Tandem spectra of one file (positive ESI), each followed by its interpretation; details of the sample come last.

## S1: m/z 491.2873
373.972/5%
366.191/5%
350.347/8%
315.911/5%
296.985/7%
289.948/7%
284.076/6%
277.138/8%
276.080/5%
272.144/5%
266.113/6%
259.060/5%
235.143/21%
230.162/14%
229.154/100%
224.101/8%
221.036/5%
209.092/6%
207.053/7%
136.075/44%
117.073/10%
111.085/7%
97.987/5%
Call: Likely formula C25H38N4O6 ([M+H]+, ion C25H39N4O6+). Class: Carboxylic acids and derivatives. Eluted at 3.1 min.
Assigned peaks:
366.191 = C19H28NO6+
277.138 = C11H21N2O6+
266.113 = C12H16N3O4+
235.143 = C13H19N2O2+
229.154 = C11H21N2O3+
209.092 = C10H13N2O3+
136.075 = C8H10NO+
97.987 = C3NO3+
Structure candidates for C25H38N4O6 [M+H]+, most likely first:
tyrosyl-l-valyl-l-prolyl-l-leucine, CC(C)CC(NC(=O)C1CCCN1C(=O)C(NC(=O)C(N)Cc1ccc(O)cc1)C(C)C)C(=O)O (46%)
CCC(C)C(NC(=O)C1CCCN1C(=O)C(NC(=O)C(N)Cc1ccc(O)cc1)C(C)C)C(=O)O (in silico) (9%)
something else (45%)

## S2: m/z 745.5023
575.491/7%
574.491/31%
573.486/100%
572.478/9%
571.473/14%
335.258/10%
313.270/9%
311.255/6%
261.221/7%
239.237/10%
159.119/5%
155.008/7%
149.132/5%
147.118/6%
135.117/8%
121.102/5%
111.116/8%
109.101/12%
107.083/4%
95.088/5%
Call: Likely formula C40H73O10P ([M+H]+, ion C40H74O10P+). Class: Glycerophospholipids. Eluted at 6.3 min.
Assigned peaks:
573.486 = C37H65O4+
571.473 = C37H63O4+
335.258 = C21H35O3+
261.221 = C18H29O+
239.237 = C16H31O+
149.132 = C11H17+
135.117 = C10H15+
121.102 = C9H13+
111.116 = C8H15+
109.101 = C8H13+

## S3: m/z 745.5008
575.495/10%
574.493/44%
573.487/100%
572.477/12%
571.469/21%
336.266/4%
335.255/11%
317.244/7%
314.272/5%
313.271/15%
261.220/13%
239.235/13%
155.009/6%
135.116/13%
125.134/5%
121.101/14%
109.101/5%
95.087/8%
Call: Likely formula C40H73O10P ([M+H]+, ion C40H74O10P+). Class: Glycerophospholipids. Eluted at 6.3 min.
Assigned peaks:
573.487 = C37H65O4+
572.477 = C37H64O4+•
571.469 = C37H63O4+
261.220 = C18H29O+
135.116 = C10H15+
121.101 = C9H13+
109.101 = C8H13+

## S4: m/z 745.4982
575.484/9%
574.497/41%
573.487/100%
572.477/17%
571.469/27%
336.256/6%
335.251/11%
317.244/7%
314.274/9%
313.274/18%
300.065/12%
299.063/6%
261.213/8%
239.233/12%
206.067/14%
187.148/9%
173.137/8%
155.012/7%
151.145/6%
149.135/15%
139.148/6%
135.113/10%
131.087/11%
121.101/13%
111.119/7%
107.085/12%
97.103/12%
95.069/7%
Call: Likely formula C40H73O10P ([M+H]+, ion C40H74O10P+). Class: Glycerophospholipids. Eluted at 5.9 min.
Assigned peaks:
574.497 = C37H66O4+•
573.487 = C37H65O4+
572.477 = C37H64O4+•
571.469 = C37H63O4+
313.274 = C19H37O3+
187.148 = C14H19+
139.148 = C10H19+
121.101 = C9H13+
107.085 = C8H11+

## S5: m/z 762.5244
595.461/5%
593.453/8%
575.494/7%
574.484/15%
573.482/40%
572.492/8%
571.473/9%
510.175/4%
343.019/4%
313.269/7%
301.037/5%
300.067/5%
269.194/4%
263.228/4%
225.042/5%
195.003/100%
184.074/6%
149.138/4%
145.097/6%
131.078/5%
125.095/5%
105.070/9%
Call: Lipid: PG 34:3 (C40H73O10P, [M+NH4]+). Eluted at 6.4 min.
Assigned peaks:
571.473 = C37H63O4+
125.095 = C8H13O+
105.070 = C8H9+

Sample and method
MS platform: maXis
This injection: method: C18 reversed phase LC, maXis Q-TOF, ESI positive; run type: blank
Dataset: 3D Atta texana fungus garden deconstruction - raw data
